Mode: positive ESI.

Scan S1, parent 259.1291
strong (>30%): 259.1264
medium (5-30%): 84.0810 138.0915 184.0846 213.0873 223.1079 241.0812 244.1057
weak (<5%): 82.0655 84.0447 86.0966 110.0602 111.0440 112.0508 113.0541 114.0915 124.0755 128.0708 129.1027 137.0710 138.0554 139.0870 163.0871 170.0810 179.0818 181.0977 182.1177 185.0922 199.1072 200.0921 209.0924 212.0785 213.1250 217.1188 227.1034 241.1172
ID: Unknown. It comes off at 0.9 min.

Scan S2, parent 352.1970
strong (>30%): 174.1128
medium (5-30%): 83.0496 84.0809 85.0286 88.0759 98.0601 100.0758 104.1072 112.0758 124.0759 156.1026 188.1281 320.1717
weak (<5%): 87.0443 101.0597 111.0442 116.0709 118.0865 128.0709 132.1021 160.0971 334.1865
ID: The ion is C15H30NO8+. Class: Organooxygen compounds. It comes off at 0.9 min.
Annotated peaks: 83.0496 = C5H7O+; 84.0809 = C5H10N+; 85.0286 = C4H5O2+; 87.0443 = C4H7O2+; 88.0759 = C4H10NO+; 98.0601 = C5H8NO+; 100.0758 = C5H10NO+; 101.0597 = C5H9O2+; 104.1072 = C5H14NO+; 111.0442 = C6H7O2+; 112.0758 = C6H10NO+; 116.0709 = C5H10NO2+; 118.0865 = C5H12NO2+; 124.0759 = C7H10NO+; 128.0709 = C6H10NO2+; 132.1021 = C6H14NO2+; 156.1026 = C8H14NO2+ loss of C7H16O6; 160.0971 = C7H14NO3+ loss of C8H16O5; 174.1128 = C8H16NO3+ loss of C7H14O5; 188.1281 = C9H18NO3+ loss of C6H12O5; 320.1717 = C14H26NO7+ loss of CH4O; 334.1865 = C15H28NO7+ loss of H2O

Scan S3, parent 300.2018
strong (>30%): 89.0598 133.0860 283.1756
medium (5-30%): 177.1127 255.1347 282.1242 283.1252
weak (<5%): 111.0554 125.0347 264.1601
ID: [M+NH4]+ of C12H26O7: Hexaethylene glycol, OCCOCCOCCOCCOCCOCCO, or an isomer much like it. Class: Organooxygen compounds. It comes off at 1.1 min.
Annotated peaks: 89.0598 = C4H9O2+; 283.1756 = C12H27O7+ loss of NH3
Candidates for C12H26O7 [M+NH4]+, with the chance of each: Hexaethylene glycol, OCCOCCOCCOCCOCCOCCO, p=46%; none of these, p=54%

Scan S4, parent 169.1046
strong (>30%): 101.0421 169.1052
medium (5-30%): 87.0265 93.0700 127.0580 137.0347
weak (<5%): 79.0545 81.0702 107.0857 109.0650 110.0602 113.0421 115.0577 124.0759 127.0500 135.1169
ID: The ion is C10H17S+. It comes off at 1.3 min.
Annotated peaks: 79.0545 = C6H7+ loss of C4H10S; 81.0702 = C6H9+ loss of C4H8S; 87.0265 = C4H7S+ loss of C6H10; 93.0700 = C7H9+ loss of C3H8S; 101.0421 = C5H9S+ loss of C5H8; 107.0857 = C8H11+ loss of C2H6S; 113.0421 = C6H9S+ loss of C4H8; 115.0577 = C6H11S+ loss of C4H6; 127.0580 = C7H11S+ loss of C3H6; 135.1169 = C10H15+ loss of H2S; 169.1052 = C10H17S+ (precursor)

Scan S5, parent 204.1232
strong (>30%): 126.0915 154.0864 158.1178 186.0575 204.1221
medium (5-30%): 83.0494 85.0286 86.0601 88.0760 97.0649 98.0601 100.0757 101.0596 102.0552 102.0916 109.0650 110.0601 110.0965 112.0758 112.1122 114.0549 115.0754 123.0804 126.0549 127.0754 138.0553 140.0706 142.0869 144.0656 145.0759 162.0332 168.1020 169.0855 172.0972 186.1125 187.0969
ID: The ion is C9H18NO4+. Class: Carboxylic acids and derivatives. It comes off at 1.3 min.
Annotated peaks: 83.0494 = C5H7O+ loss of C4H11NO3; 85.0286 = C4H5O2+ loss of C5H13NO2; 86.0601 = C4H8NO+ loss of C5H10O3; 88.0760 = C4H10NO+ loss of C5H8O3; 97.0649 = C6H9O+ loss of C3H9NO3; 98.0601 = C5H8NO+ loss of C4H10O3; 100.0757 = C5H10NO+ loss of C4H8O3; 101.0596 = C5H9O2+ loss of C4H9NO2; 102.0552 = C4H8NO2+ loss of C5H10O2; 102.0916 = C5H12NO+ loss of C4H6O3; 109.0650 = C7H9O+ loss of C2H9NO3; 110.0601 = C6H8NO+ loss of C3H10O3; 110.0965 = C7H12N+ loss of C2H6O4; 112.0758 = C6H10NO+ loss of C3H8O3; 112.1122 = C7H14N+ loss of C2H4O4; 114.0549 = C5H8NO2+ loss of C4H10O2; 115.0754 = C6H11O2+ loss of C3H7NO2; 123.0804 = C8H11O+ loss of CH7NO3; 126.0549 = C6H8NO2+ loss of C3H10O2; 126.0915 = C7H12NO+ loss of C2H6O3; 127.0754 = C7H11O2+ loss of C2H7NO2; 138.0553 = C7H8NO2+ loss of C2H10O2; 140.0706 = C7H10NO2+ loss of C2H8O2; 142.0869 = C7H12NO2+ loss of C2H6O2; 144.0656 = C6H10NO3+ loss of C3H8O; 154.0864 = C8H12NO2+ loss of CH6O2; 158.1178 = C8H16NO2+ loss of CH2O2; 168.1020 = C9H14NO2+ loss of 2 H2O; 169.0855 = C9H13O3+ loss of H2O + NH3; 172.0972 = C8H14NO3+ loss of CH4O; 186.1125 = C9H16NO3+ loss of H2O; 187.0969 = C9H15O4+ loss of NH3; 204.1221 = C9H18NO4+ (precursor)

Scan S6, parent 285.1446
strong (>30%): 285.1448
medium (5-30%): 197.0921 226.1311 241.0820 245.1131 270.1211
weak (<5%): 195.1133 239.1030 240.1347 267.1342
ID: [M+H]+ of C13H20N2O5: Palythene, CC=CNC1=C(OC)C(=NCC(=O)O)CC(O)(CO)C1. It comes off at 1.4 min.
Annotated peaks: 195.1133 = C10H15N2O2+ loss of C3H6O3; 197.0921 = C9H13N2O3+ loss of C4H8O2; 226.1311 = C11H18N2O3+•; 239.1030 = C11H15N2O4+ loss of C2H6O; 241.0820 = C10H13N2O5+ loss of C3H8; 245.1131 = C10H17N2O5+ loss of C3H4; 267.1342 = C13H19N2O4+ loss of H2O; 270.1211 = C12H18N2O5+•; 285.1448 = C13H21N2O5+ (precursor)
Candidates for C13H20N2O5 [M+H]+, with the chance of each: Palythene, CC=CNC1=C(OC)C(=NCC(=O)O)CC(O)(CO)C1, p=96%; none of these, p=4%

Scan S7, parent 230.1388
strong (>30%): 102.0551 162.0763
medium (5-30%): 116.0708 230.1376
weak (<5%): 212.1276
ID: C11H20NO4+; most likely C11H19NO4 as [M+H]+. No structure assigned. It comes off at 1.4 min.
Annotated peaks: 102.0551 = C4H8NO2+ loss of C7H12O2; 116.0708 = C5H10NO2+ loss of C6H10O2; 162.0763 = C6H12NO4+ loss of C5H8; 212.1276 = C11H18NO3+ loss of H2O; 230.1376 = C11H20NO4+ (precursor)

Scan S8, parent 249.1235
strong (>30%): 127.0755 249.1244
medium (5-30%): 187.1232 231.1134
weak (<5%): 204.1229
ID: The ion is C13H17N2O3+. It comes off at 1.4 min.
Annotated peaks: 127.0755 = C7H11O2+ loss of C6H6N2O; 187.1232 = C12H15N2+ loss of CH2O3; 231.1134 = C13H15N2O2+ loss of H2O; 249.1244 = C13H17N2O3+ (precursor)

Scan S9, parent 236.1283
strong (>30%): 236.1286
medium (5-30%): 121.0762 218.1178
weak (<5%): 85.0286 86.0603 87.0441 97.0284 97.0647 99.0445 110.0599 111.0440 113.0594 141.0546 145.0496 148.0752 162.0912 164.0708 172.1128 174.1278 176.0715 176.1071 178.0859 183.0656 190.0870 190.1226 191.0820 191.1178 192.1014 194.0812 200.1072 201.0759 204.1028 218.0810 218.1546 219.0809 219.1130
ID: The ion is C13H18NO3+. It comes off at 1.5 min.
Annotated peaks: 85.0286 = C4H5O2+ loss of C9H13NO; 86.0603 = C4H8NO+ loss of C9H10O2; 87.0441 = C4H7O2+ loss of C9H11NO; 97.0284 = C5H5O2+ loss of C8H13NO; 97.0647 = C6H9O+ loss of C7H9NO2; 99.0445 = C5H7O2+ loss of C8H11NO; 110.0599 = C6H8NO+ loss of C7H10O2; 111.0440 = C6H7O2+ loss of C7H11NO; 113.0594 = C6H9O2+ loss of C7H9NO; 141.0546 = C7H9O3+ loss of C6H9N; 148.0752 = C9H10NO+ loss of C4H8O2; 162.0912 = C10H12NO+ loss of C3H6O2; 164.0708 = C9H10NO2+ loss of C4H8O; 172.1128 = C12H14N+ loss of CH2O2 + H2O; 174.1278 = C12H16N+ loss of CH2O3; 176.0715 = C10H10NO2+ loss of C3H8O; 176.1071 = C11H14NO+ loss of C2H4O2; 178.0859 = C10H12NO2+ loss of C3H6O; 190.0870 = C11H12NO2+ loss of C2H6O; 190.1226 = C12H16NO+ loss of CH2O2; 192.1014 = C11H14NO2+ loss of C2H4O; 194.0812 = C10H12NO3+ loss of C3H6; 200.1072 = C13H14NO+ loss of 2 H2O; 204.1028 = C12H14NO2+ loss of CH4O; 218.1178 = C13H16NO2+ loss of H2O; 236.1286 = C13H18NO3+ (precursor)

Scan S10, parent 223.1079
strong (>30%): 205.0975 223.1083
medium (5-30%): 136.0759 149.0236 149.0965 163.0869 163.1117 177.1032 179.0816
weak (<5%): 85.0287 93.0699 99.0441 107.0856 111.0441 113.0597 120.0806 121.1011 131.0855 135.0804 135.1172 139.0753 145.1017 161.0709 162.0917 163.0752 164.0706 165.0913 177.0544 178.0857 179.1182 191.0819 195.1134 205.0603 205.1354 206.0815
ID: The ion is C11H15N2O3+. It comes off at 1.5 min.
Annotated peaks: 85.0287 = C4H5O2+ loss of C7H10N2O; 93.0699 = C7H9+ loss of C4H6N2O3; 99.0441 = C5H7O2+ loss of C6H8N2O; 107.0856 = C8H11+ loss of C3H4N2O3; 111.0441 = C6H7O2+ loss of C5H8N2O; 113.0597 = C6H9O2+ loss of C5H6N2O; 120.0806 = C8H10N+ loss of C3H5NO3; 131.0855 = C10H11+ loss of CH4N2O3; 135.0804 = C9H11O+ loss of C2H4N2O2; 135.1172 = C10H15+ loss of CN2O3; 136.0759 = C8H10NO+ loss of C3H5NO2; 139.0753 = C8H11O2+ loss of C3H4N2O; 149.0236 = C8H5O3+ loss of C3H10N2; 149.0965 = C10H13O+ loss of CH2N2O2; 161.0709 = C9H9N2O+ loss of C2H6O2; 162.0917 = C10H12NO+ loss of CH3NO2; 163.0752 = C10H11O2+ loss of CH4N2O; 163.0869 = C9H11N2O+ loss of C2H4O2; 164.0706 = C9H10NO2+ loss of C2H5NO; 177.0544 = C10H9O3+ loss of CH6N2; 177.1032 = C10H13N2O+ loss of CH2O2; 178.0857 = C10H12NO2+ loss of CH3NO; 179.0816 = C9H11N2O2+ loss of C2H4O; 179.1182 = C10H15N2O+ loss of CO2; 191.0819 = C10H11N2O2+ loss of CH4O; 195.1134 = C10H15N2O2+ loss of CO; 205.0975 = C11H13N2O2+ loss of H2O; 206.0815 = C11H12NO3+ loss of NH3; 223.1083 = C11H15N2O3+ (precursor)

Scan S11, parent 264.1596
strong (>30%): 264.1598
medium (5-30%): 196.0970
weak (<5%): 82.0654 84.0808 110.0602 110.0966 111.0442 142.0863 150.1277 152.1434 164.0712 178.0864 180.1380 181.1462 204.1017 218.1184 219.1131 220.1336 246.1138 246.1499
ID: The ion is C15H22NO3+. It comes off at 1.5 min.
Annotated peaks: 82.0654 = C5H8N+ loss of C10H14O3; 84.0808 = C5H10N+ loss of C10H12O3; 110.0602 = C6H8NO+ loss of C9H14O2; 110.0966 = C7H12N+ loss of C8H10O3; 111.0442 = C6H7O2+ loss of C9H15NO; 142.0863 = C7H12NO2+ loss of C8H10O; 150.1277 = C10H16N+ loss of C5H6O3; 152.1434 = C10H18N+ loss of C5H4O3; 164.0712 = C9H10NO2+ loss of C6H12O; 178.0864 = C10H12NO2+ loss of C5H10O; 180.1380 = C11H18NO+ loss of C4H4O2; 196.0970 = C10H14NO3+ loss of C5H8; 204.1017 = C12H14NO2+ loss of C3H8O; 218.1184 = C13H16NO2+ loss of C2H6O; 220.1336 = C13H18NO2+ loss of C2H4O; 246.1499 = C15H20NO2+ loss of H2O; 264.1598 = C15H22NO3+ (precursor)

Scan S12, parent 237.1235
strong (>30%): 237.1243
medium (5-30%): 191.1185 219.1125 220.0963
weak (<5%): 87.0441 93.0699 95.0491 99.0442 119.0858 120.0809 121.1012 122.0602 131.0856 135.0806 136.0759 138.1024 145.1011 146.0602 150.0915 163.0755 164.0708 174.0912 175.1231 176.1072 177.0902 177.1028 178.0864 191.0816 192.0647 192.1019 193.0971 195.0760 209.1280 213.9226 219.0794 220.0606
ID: The ion is C12H17N2O3+. It comes off at 1.5 min.
Annotated peaks: 87.0441 = C4H7O2+ loss of C8H10N2O; 93.0699 = C7H9+ loss of C5H8N2O3; 95.0491 = C6H7O+ loss of C6H10N2O2; 99.0442 = C5H7O2+ loss of C7H10N2O; 119.0858 = C9H11+ loss of C3H6N2O3; 120.0809 = C8H10N+ loss of C4H7NO3; 122.0602 = C7H8NO+ loss of C5H9NO2; 131.0856 = C10H11+ loss of C2H6N2O3; 135.0806 = C9H11O+ loss of C3H6N2O2; 136.0759 = C8H10NO+ loss of C4H7NO2; 146.0602 = C9H8NO+ loss of C3H9NO2; 150.0915 = C9H12NO+ loss of C3H5NO2; 163.0755 = C10H11O2+ loss of C2H6N2O; 164.0708 = C9H10NO2+ loss of C3H7NO; 174.0912 = C11H12NO+ loss of CH5NO2; 175.1231 = C11H15N2+ loss of CH2O3; 176.1072 = C11H14NO+ loss of CH3NO2; 177.0902 = C11H13O2+ loss of CH4N2O; 177.1028 = C10H13N2O+ loss of C2H4O2; 178.0864 = C10H12NO2+ loss of C2H5NO; 191.0816 = C10H11N2O2+ loss of C2H6O; 191.1185 = C11H15N2O+ loss of CH2O2; 192.1019 = C11H14NO2+ loss of CH3NO; 193.0971 = C10H13N2O2+ loss of C2H4O; 195.0760 = C9H11N2O3+ loss of C3H6; 209.1280 = C11H17N2O2+ loss of CO; 219.1125 = C12H15N2O2+ loss of H2O; 220.0963 = C12H14NO3+ loss of NH3; 237.1243 = C12H17N2O3+ (precursor)

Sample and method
Source given for the study: Ocean Environmental Samples
MS platform: Q Exactive
Sample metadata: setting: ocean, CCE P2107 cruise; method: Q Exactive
Study: 220420 CCEP2107JA EnvMetabOrbi
